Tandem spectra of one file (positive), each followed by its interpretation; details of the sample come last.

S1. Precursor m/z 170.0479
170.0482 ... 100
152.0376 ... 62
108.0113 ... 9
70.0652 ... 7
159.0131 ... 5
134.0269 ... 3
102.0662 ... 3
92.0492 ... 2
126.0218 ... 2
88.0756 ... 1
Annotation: Composition C4H12NO4S+; not identified further. Class: Organic sulfonic acids and derivatives. Retention time: 9.3 min.
Assigned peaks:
m/z 70.0652 C4H8N+ (loss of H4O4S)
m/z 108.0113 C2H6NO2S+ (loss of C2H6O2)
m/z 134.0269 C4H8NO2S+ (loss of 2 H2O)
m/z 152.0376 C4H10NO3S+ (loss of H2O)
m/z 170.0482 C4H12NO4S+ precursor

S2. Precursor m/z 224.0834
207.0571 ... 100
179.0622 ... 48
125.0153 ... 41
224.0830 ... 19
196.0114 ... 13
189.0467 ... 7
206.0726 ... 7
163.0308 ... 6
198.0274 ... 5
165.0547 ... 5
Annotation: Composition C12H15ClNO+; not identified further. Class: Benzene and substituted derivatives. Retention time: 12.0 min.
Assigned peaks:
m/z 125.0153 C7H6Cl+ (loss of C5H9NO)
m/z 163.0308 C10H8Cl+ (loss of C2H7NO)
m/z 179.0622 C11H12Cl+ (loss of CH3NO)
m/z 189.0467 C12H10Cl+ (loss of H2O + NH3)
m/z 206.0726 C12H13ClN+ (loss of H2O)
m/z 207.0571 C12H12ClO+ (loss of NH3)
m/z 224.0830 C12H15ClNO+ precursor

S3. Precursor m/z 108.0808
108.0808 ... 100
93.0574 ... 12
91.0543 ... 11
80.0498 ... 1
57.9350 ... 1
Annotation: Ion C7H10N+, likely [M+H]+ of C7H9N; structure open. Class: Benzene and substituted derivatives. Retention time: 6.0 min.
Assigned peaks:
m/z 80.0498 C5H6N+ (loss of C2H4)
m/z 91.0543 C7H7+ (loss of NH3)
m/z 93.0574 C6H7N+•
m/z 108.0808 C7H10N+ precursor
Chance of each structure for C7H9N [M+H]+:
o-Toluidine, Cc1ccccc1N, p=0.17
4-Methylaniline, Cc1ccc(N)cc1, p=0.13
none of these, p=0.70

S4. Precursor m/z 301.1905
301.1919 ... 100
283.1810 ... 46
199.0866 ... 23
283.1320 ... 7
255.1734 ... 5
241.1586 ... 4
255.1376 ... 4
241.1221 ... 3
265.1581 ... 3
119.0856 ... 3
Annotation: Ion C18H25N2O2+, likely [M+H]+ of C18H24N2O2; structure open. Retention time: 15.5 min.
Assigned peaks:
m/z 119.0856 C9H11+ (loss of C9H14N2O2)
m/z 199.0866 C12H11N2O+ (loss of C6H14O)
m/z 241.1221 C16H17O2+ (loss of C2H8N2)
m/z 241.1586 C17H21O+ (loss of CH4N2O)
m/z 255.1376 C17H19O2+ (loss of CH6N2)
m/z 283.1810 C18H23N2O+ (loss of H2O)
m/z 301.1919 C18H25N2O2+ precursor

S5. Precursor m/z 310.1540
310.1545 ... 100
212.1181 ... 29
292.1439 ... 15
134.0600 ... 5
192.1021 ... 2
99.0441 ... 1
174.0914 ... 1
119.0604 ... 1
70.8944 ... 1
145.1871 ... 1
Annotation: Ion C18H20N3O2+, likely [M+H]+ of C18H19N3O2; structure open. Class: Benzene and substituted derivatives. Retention time: 11.6 min.
Assigned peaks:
m/z 99.0441 C5H7O2+
m/z 134.0600 C8H8NO+ (loss of C10H12N2O)
m/z 174.0914 C11H12NO+ (loss of C7H8N2O)
m/z 192.1021 C11H14NO2+ (loss of C7H6N2)
m/z 212.1181 C13H14N3+ (loss of C5H6O2)
m/z 292.1439 C18H18N3O+ (loss of H2O)
m/z 310.1545 C18H20N3O2+ precursor
Chance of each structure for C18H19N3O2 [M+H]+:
CC(=O)CCC(=O)NC(=Nc1ccccc1)Nc1ccccc1 (in silico), p=0.16
none of these, p=0.84

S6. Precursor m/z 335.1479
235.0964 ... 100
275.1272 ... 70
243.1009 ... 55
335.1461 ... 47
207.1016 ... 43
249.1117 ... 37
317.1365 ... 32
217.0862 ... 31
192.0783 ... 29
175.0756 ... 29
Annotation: Composition C18H23O6+; not identified further. Retention time: 14.9 min.
Assigned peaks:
m/z 175.0756 C11H11O2+ (loss of C7H12O4)
m/z 192.0783 C11H12O3+•
m/z 207.1016 C12H15O3+ (loss of C6H8O3)
m/z 217.0862 C13H13O3+ (loss of C5H10O3)
m/z 235.0964 C13H15O4+ (loss of C5H8O2)
m/z 243.1009 C15H15O3+ (loss of C3H8O3)
m/z 249.1117 C14H17O4+ (loss of C4H6O2)
m/z 275.1272 C16H19O4+ (loss of C2H4O2)
m/z 317.1365 C18H21O5+ (loss of H2O)
m/z 335.1461 C18H23O6+ precursor

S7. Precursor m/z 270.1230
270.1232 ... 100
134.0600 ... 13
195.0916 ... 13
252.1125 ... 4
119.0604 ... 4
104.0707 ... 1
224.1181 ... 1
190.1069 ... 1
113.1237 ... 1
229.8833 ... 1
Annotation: Ion C15H16N3O2+, likely [M+H]+ of C15H15N3O2; structure open. Retention time: 10.1 min.
Assigned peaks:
m/z 104.0707 C4H10NO2+ (loss of C11H6N2)
m/z 119.0604 C7H7N2+ (loss of C8H9NO2)
m/z 134.0600 C8H8NO+ (loss of C7H8N2O)
m/z 195.0916 C13H11N2+ (loss of C2H5NO2)
m/z 224.1181 C14H14N3+ (loss of CH2O2)
m/z 252.1125 C15H14N3O+ (loss of H2O)
m/z 270.1232 C15H16N3O2+ precursor

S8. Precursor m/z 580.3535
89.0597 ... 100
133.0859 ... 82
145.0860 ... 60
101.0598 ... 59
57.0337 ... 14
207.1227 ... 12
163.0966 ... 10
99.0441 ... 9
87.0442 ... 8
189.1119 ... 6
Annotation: Ion C24H54NO14+, likely [M+NH4]+ of C24H50O14; structure open. Retention time: 11.9 min.
Assigned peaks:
m/z 57.0337 C3H5O+
m/z 87.0442 C4H7O2+
m/z 89.0597 C4H9O2+
m/z 99.0441 C5H7O2+
m/z 101.0598 C5H9O2+
m/z 133.0859 C6H13O3+
m/z 145.0860 C7H13O3+
m/z 163.0966 C7H15O4+
m/z 189.1119 C9H17O4+
m/z 207.1227 C9H19O5+
Chance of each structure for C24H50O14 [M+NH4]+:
OCCOCCOCCOCCOCC(O)COCCOCC(O)COCCOCCOCCOCCO (in silico), p=0.12
none of these, p=0.88

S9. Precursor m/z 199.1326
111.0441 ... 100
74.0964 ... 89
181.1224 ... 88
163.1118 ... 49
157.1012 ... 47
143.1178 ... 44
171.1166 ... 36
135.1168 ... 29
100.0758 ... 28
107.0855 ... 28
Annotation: Ion C11H19O3+, likely [M+H]+ of C11H18O3; structure open. Retention time: 16.7 min.
Assigned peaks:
m/z 107.0855 C8H11+ (loss of C3H8O3)
m/z 111.0441 C6H7O2+ (loss of C5H12O)
m/z 135.1168 C10H15+ (loss of CH2O2 + H2O)
m/z 163.1118 C11H15O+ (loss of 2 H2O)
m/z 181.1224 C11H17O2+ (loss of H2O)

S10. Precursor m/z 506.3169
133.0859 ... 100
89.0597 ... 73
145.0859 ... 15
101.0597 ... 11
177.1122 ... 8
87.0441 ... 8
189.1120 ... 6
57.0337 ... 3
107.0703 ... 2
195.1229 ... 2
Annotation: Ion C21H48NO12+, likely [M+NH4]+ of C21H44O12; structure open. Retention time: 12.0 min.
Assigned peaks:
m/z 87.0441 C4H7O2+
m/z 89.0597 C4H9O2+
m/z 101.0597 C5H9O2+
m/z 133.0859 C6H13O3+
m/z 145.0859 C7H13O3+
m/z 177.1122 C8H17O4+
m/z 189.1120 C9H17O4+
Chance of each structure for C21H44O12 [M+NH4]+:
OCCOCCOCCOCCOCCOCC(O)COCCOCCOCCOCCO (in silico), p=0.06
OCCOCCOCCOCCOCCOCCOCC(O)COCCOCCOCCO (in silico), p=0.06
none of these, p=0.88

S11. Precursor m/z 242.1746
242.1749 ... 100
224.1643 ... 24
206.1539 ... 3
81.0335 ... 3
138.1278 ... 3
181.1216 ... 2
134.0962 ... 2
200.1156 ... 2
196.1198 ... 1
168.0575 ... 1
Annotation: Ion C13H24NO3+, likely [M+H]+ of C13H23NO3; structure open. Retention time: 16.4 min.
Assigned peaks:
m/z 81.0335 C5H5O+ (loss of C8H19NO2)
m/z 138.1278 C9H16N+ (loss of C4H8O3)
m/z 181.1216 C11H17O2+ (loss of C2H7NO)
m/z 206.1539 C13H20NO+ (loss of 2 H2O)
m/z 224.1643 C13H22NO2+ (loss of H2O)
m/z 242.1749 C13H24NO3+ precursor

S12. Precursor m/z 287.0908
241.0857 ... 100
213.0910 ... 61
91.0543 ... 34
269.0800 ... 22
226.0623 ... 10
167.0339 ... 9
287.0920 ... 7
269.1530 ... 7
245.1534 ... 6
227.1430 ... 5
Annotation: Ion C16H15O5+, likely [M+H]+ of C16H14O5; structure open. Retention time: 15.4 min.
Assigned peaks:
m/z 91.0543 C7H7+ (loss of C9H8O5)
m/z 167.0339 C8H7O4+ (loss of C8H8O)
m/z 213.0910 C14H13O2+ (loss of C2H2O3)
m/z 241.0857 C15H13O3+ (loss of CH2O2)
m/z 269.0800 C16H13O4+ (loss of H2O)
m/z 287.0920 C16H15O5+ precursor

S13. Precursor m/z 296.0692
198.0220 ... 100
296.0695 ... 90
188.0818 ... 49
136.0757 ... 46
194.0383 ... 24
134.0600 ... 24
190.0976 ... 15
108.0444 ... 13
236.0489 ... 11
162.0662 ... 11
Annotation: Acetyl-sulfamethoxazole, C12H13N3O4S, [M+H]+, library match (level 2). SMILES CC(=O)Nc1ccc(S(=O)(=O)Nc2cc(C)on2)cc1. Class: Benzenoids / Benzene and substituted derivatives. Retention time: 13.4 min.
Assigned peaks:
m/z 108.0444 C6H6NO+ (loss of C6H8N2O3S)
m/z 134.0600 C8H8NO+ (*c1ccc(NC(C)=O)cc1)
m/z 136.0757 C8H10NO+ (*c1ccc(NC(C)=O)cc1)
m/z 162.0662 C8H8N3O+ (loss of C4H6O3S)
m/z 188.0818 C10H10N3O+ (loss of C2H4O3S)
m/z 190.0976 C10H12N3O+ (loss of C2H2O3S)
m/z 194.0383 C8H8N3OS+ (loss of C4H6O3)
m/z 198.0220 C8H8NO3S+ (*S(=O)(=O)c1ccc(NC(C)=O)cc1)
m/z 236.0489 C10H10N3O2S+ (loss of C2H4O2)
m/z 296.0695 C12H14N3O4S+ precursor

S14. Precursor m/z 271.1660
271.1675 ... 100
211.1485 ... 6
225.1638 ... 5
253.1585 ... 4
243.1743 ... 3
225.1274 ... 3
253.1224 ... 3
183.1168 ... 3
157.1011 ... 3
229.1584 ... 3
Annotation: Composition C16H24NaO2+; not identified further. Another ion of the same compound would help confirm this. Retention time: 16.4 min.
Assigned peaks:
m/z 157.1011 C12H13+ (loss of C4H11NaO2)
m/z 183.1168 C14H15+ (loss of C2H9NaO2)
m/z 211.1485 C16H19+ (loss of H5NaO2)
m/z 229.1584 C16H21O+ (loss of H3NaO)
m/z 271.1675 C16H24NaO2+ precursor

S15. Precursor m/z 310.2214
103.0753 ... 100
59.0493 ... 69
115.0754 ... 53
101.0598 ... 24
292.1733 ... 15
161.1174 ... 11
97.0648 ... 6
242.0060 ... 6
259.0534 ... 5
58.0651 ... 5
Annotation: Ion C14H32NO6+, likely [M+NH4]+ of C14H28O6; structure open. Class: Organooxygen compounds. Retention time: 13.7 min.
Assigned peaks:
m/z 59.0493 C3H7O+
m/z 97.0648 C6H9O+
m/z 101.0598 C5H9O2+
m/z 103.0753 C5H11O2+
m/z 115.0754 C6H11O2+ (loss of C8H21NO4)
m/z 161.1174 C8H17O3+ (loss of C6H15NO3)

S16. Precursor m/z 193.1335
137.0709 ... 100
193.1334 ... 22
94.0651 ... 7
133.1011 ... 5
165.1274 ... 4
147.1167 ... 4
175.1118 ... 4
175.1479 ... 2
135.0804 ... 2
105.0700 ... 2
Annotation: Ion C11H17N2O+, likely [M+H]+ of C11H16N2O; structure open. Class: Benzene and substituted derivatives. Retention time: 15.9 min.
Assigned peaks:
m/z 94.0651 C6H8N+ (loss of C5H9NO)
m/z 133.1011 C10H13+ (loss of CH4N2O)
m/z 137.0709 C7H9N2O+ (loss of C4H8)
m/z 193.1334 C11H17N2O+ precursor

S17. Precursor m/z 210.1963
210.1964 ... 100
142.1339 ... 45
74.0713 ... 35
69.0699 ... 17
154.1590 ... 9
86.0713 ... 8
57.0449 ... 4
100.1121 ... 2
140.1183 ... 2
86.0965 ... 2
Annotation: Ion C12H24N3+, likely [M+H]+ of C12H23N3; structure open. Class: Organonitrogen compounds. Retention time: 14.7 min.
Assigned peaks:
m/z 57.0449 C2H5N2+ (loss of C10H19N)
m/z 69.0699 C5H9+ (loss of C7H15N3)
m/z 86.0713 C3H8N3+ (loss of C9H16)
m/z 86.0965 C5H12N+ (loss of C7H12N2)
m/z 100.1121 C6H14N+ (loss of C6H10N2)
m/z 140.1183 C7H14N3+ (loss of C5H10)
m/z 142.1339 C7H16N3+ (loss of C5H8)
m/z 154.1590 C10H20N+ (loss of C2H4N2)
m/z 210.1964 C12H24N3+ precursor
Chance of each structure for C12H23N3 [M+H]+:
CC(C)=CCNC(=N)N(C)CC=C(C)C (in silico), p=0.13
none of these, p=0.87

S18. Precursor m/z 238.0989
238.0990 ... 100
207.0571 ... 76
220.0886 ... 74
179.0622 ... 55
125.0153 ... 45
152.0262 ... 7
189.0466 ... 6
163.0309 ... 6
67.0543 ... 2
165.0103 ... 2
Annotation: Putatively Ketamine (C13H16ClNO, [M+H]+): CNC1(c2ccccc2Cl)CCCCC1=O No standard was run, so an isomer is possible. Class: Benzenoids > Benzene and substituted derivatives. Retention time: 11.9 min.
Assigned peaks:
m/z 67.0543 C5H7+ (loss of C8H10ClNO)
m/z 125.0153 C7H6Cl+ chlorobenzyl
m/z 152.0262 C8H7ClN+ (loss of C5H10O)
m/z 163.0309 C10H8Cl+ (loss of C3H9NO)
m/z 179.0622 C11H12Cl+ (loss of C2H5NO)
m/z 189.0466 C12H10Cl+ (loss of CH7NO)
m/z 207.0571 C12H12ClO+ (loss of CH5N)
m/z 220.0886 C13H15ClN+ (loss of H2O)
m/z 238.0990 C13H17ClNO+ precursor

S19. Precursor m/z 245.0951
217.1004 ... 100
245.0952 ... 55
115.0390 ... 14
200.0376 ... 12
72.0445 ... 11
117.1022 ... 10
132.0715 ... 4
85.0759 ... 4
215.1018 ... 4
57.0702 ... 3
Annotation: Tentative composition C10H17N2O3S+. Retention time: 9.2 min.
Assigned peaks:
m/z 72.0445 C3H6NO+ (loss of C7H11NO2S)
m/z 85.0759 C4H9N2+ (loss of C6H8O3S)
m/z 115.0390 C5H7O3+ (loss of C5H10N2S)
m/z 117.1022 C5H13N2O+ (loss of C5H4O2S)
m/z 200.0376 C8H10NO3S+ (loss of C2H7N)
m/z 217.1004 C9H17N2O2S+ (loss of CO)
m/z 245.0952 C10H17N2O3S+ precursor

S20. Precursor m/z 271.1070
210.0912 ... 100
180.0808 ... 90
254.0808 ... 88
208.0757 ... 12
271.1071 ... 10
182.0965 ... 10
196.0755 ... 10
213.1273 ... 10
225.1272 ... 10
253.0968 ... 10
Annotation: Level 3: C15H14N2O3 | [M+H]+ | 10,11-Dihydro-10,11-dihydroxycarbamazepine or isomer | NC(=O)N1c2ccccc2C(O)C(O)c2ccccc21. Belongs to Organoheterocyclic compounds > Benzazepines. Retention time: 14.0 min.
Assigned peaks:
m/z 180.0808 C13H10N+ (loss of C2H5NO3)
m/z 182.0965 C13H12N+ (loss of C2H3NO3)
m/z 208.0757 C14H10NO+ (loss of CH5NO2)
m/z 210.0912 C14H12NO+ (loss of CH3NO2)
m/z 253.0968 C15H13N2O2+ (loss of H2O)
m/z 254.0808 C15H12NO3+ (loss of NH3)
m/z 271.1071 C15H15N2O3+ precursor

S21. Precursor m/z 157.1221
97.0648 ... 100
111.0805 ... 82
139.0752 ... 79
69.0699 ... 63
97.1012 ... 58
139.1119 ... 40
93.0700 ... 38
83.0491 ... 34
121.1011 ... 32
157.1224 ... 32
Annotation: Ion C9H17O2+, likely [M+H]+ of C9H16O2; structure open. Class: Lactones. Retention time: 11.7 min.
Assigned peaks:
m/z 69.0699 C5H9+ (loss of C4H8O2)
m/z 83.0491 C5H7O+ (loss of C4H10O)
m/z 93.0700 C7H9+ (loss of C2H8O2)
m/z 97.0648 C6H9O+ (loss of C3H8O)
m/z 97.1012 C7H13+ (loss of C2H4O2)
m/z 111.0805 C7H11O+ (loss of C2H6O)
m/z 121.1011 C9H13+ (loss of 2 H2O)
m/z 139.1119 C9H15O+ (loss of H2O)
m/z 157.1224 C9H17O2+ precursor
Chance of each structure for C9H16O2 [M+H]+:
Hept-trans-2-en-1-yl acetate, CCCCC=CCOC(C)=O, p=0.25
Allyl hexanoate, C=CCOC(=O)CCCCC, p=0.08
hex-2-en-1-yl propanoate, CCCC=CCOC(=O)CC, p=0.05
Delta-nonalactone, CCCCC1CCCC(=O)O1, p=0.04
none of these, p=0.58

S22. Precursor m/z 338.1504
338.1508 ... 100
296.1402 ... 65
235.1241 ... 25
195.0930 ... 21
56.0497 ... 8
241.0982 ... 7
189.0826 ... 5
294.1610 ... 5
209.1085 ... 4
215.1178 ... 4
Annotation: Ion C16H21FN3O4+, likely [M+H]+ of C16H20FN3O4; structure open. Class: Oxazinanes. Retention time: 13.5 min.
Assigned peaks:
m/z 56.0497 C3H6N+
m/z 189.0826 C11H10FN2+ (loss of C5H11NO4)
m/z 195.0930 C10H12FN2O+ (loss of C6H9NO3)
m/z 209.1085 C11H14FN2O+ (loss of C5H7NO3)
m/z 235.1241 C13H16FN2O+ (loss of C3H5NO3)
m/z 294.1610 C15H21FN3O2+ (loss of CO2)
m/z 296.1402 C14H19FN3O3+ (loss of C2H2O)
m/z 338.1508 C16H21FN3O4+ precursor

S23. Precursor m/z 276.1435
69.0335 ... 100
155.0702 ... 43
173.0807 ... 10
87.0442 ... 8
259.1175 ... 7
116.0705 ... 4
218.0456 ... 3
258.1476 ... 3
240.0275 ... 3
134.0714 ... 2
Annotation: Composition C12H22NO6+; not identified further. Retention time: 14.9 min.
Assigned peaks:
m/z 69.0335 C4H5O+
m/z 87.0442 C4H7O2+ (loss of C8H15NO4)
m/z 155.0702 C8H11O3+ (loss of C4H11NO3)
m/z 173.0807 C8H13O4+ (loss of C4H9NO2)
m/z 259.1175 C12H19O6+ (loss of NH3)

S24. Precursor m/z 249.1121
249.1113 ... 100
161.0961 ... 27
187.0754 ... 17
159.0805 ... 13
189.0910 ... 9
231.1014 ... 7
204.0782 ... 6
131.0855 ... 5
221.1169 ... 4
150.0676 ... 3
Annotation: Composition C14H17O4+; not identified further. Retention time: 12.4 min.
Assigned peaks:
m/z 131.0855 C10H11+ (loss of C4H6O4)
m/z 150.0676 C9H10O2+•
m/z 159.0805 C11H11O+ (loss of C3H6O3)
m/z 161.0961 C11H13O+ (loss of C3H4O3)
m/z 187.0754 C12H11O2+ (loss of C2H6O2)
m/z 189.0910 C12H13O2+ (loss of C2H4O2)
m/z 204.0782 C12H12O3+•
m/z 221.1169 C13H17O3+ (loss of CO)
m/z 231.1014 C14H15O3+ (loss of H2O)
m/z 249.1113 C14H17O4+ precursor

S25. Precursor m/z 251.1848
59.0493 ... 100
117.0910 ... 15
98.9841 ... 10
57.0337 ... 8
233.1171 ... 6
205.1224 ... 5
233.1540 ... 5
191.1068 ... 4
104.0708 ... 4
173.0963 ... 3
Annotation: Ion C12H27O5+, likely [M+H]+ of C12H26O5; structure open. Class: Organooxygen compounds. Retention time: 13.6 min.
Assigned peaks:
m/z 57.0337 C3H5O+ (loss of C9H22O4)
m/z 59.0493 C3H7O+ (loss of C9H20O4)
m/z 117.0910 C6H13O2+ (loss of C6H14O3)
Chance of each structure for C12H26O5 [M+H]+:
Tetrapropylene glycol, CC(O)COC(C)COC(C)COC(C)CO, p=0.48
CC(O)COCC(C)OC(C)COCC(C)O, p=0.05
1-[2-[2-(2-hydroxypropoxy)propoxy]propoxy]propan-2-ol, CC(O)COCC(C)OCC(C)OCC(C)O, p=0.04
CC(O)COC(C)COCC(C)OCC(C)O, p=0.04
none of these, p=0.39

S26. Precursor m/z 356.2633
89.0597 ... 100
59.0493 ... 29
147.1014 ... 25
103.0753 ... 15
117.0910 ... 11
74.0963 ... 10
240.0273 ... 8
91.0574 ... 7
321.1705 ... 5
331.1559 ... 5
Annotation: Ion C16H38NO7+, likely [M+NH4]+ of C16H34O7; structure open. Class: Organooxygen compounds. Retention time: 14.5 min.
Assigned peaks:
m/z 59.0493 C3H7O+
m/z 89.0597 C4H9O2+
m/z 103.0753 C5H11O2+
m/z 117.0910 C6H13O2+
m/z 147.1014 C7H15O3+
Chance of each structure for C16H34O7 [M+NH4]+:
CC(O)COC(C)COC(C)COC(C)COCCOCCO, p=0.35
CC(CO)OCC(C)OCC(C)OCC(C)OCCOCCO (in silico), p=0.13
CC(COCCO)OCC(C)OCC(C)OCC(C)OCCO, p=0.04
none of these, p=0.48

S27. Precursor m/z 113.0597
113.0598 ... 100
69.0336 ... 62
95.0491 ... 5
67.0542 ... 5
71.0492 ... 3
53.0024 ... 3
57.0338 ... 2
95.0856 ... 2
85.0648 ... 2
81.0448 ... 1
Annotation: Composition C6H9O2+; not identified further. Retention time: 16.6 min.
Assigned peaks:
m/z 53.0024 C3HO+ (loss of C3H8O)
m/z 67.0542 C5H7+ (loss of CH2O2)
m/z 69.0336 C4H5O+ (loss of C2H4O)
m/z 71.0492 C4H7O+ (loss of C2H2O)
m/z 95.0491 C6H7O+ (loss of H2O)
m/z 113.0598 C6H9O2+ precursor

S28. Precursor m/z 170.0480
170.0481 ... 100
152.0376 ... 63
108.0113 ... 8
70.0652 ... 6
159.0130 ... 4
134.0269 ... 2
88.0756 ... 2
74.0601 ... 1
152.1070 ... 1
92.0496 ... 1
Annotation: Composition C4H12NO4S+; not identified further. Class: Organic sulfonic acids and derivatives. Retention time: 11.2 min.
Assigned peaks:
m/z 70.0652 C4H8N+ (loss of H4O4S)
m/z 108.0113 C2H6NO2S+ (loss of C2H6O2)
m/z 152.0376 C4H10NO3S+ (loss of H2O)
m/z 170.0481 C4H12NO4S+ precursor

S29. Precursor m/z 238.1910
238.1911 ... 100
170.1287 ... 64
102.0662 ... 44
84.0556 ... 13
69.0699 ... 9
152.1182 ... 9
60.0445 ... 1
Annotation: Ion C13H24N3O+, likely [M+H]+ of C13H23N3O; structure open. Retention time: 13.8 min.
Assigned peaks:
m/z 69.0699 C5H9+ (loss of C8H15N3O)
m/z 84.0556 C3H6N3+ (loss of C10H18O)
m/z 102.0662 C3H8N3O+ (loss of C10H16)
m/z 152.1182 C8H14N3+ (loss of C5H10O)
m/z 170.1287 C8H16N3O+ (loss of C5H8)
m/z 238.1911 C13H24N3O+ precursor

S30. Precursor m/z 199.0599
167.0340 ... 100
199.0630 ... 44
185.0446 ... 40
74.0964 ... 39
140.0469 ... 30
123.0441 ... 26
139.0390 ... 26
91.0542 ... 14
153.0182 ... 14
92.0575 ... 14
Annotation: Ion C9H11O5+, likely [M+H]+ of C9H10O5; structure open. Class: Benzene and substituted derivatives. Retention time: 12.8 min.
Assigned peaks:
m/z 91.0542 C7H7+ (loss of C2H4O5)
m/z 123.0441 C7H7O2+ (loss of C2H4O3)
m/z 139.0390 C7H7O3+ (loss of C2H4O2)
m/z 140.0469 C7H8O3+•
m/z 153.0182 C7H5O4+ (loss of C2H6O)
m/z 167.0340 C8H7O4+ (loss of CH4O)
m/z 185.0446 C8H9O5+ (loss of CH2)
Chance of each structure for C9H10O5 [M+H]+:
COC(=O)c1cc(O)c(O)c(OC)c1, p=0.24
methyl 3,5-dihydroxy-4-methoxybenzoate, COC(=O)c1cc(O)c(OC)c(O)c1, p=0.19
none of these, p=0.57

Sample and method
Mass spectrometer: Q Exactive HF
Sample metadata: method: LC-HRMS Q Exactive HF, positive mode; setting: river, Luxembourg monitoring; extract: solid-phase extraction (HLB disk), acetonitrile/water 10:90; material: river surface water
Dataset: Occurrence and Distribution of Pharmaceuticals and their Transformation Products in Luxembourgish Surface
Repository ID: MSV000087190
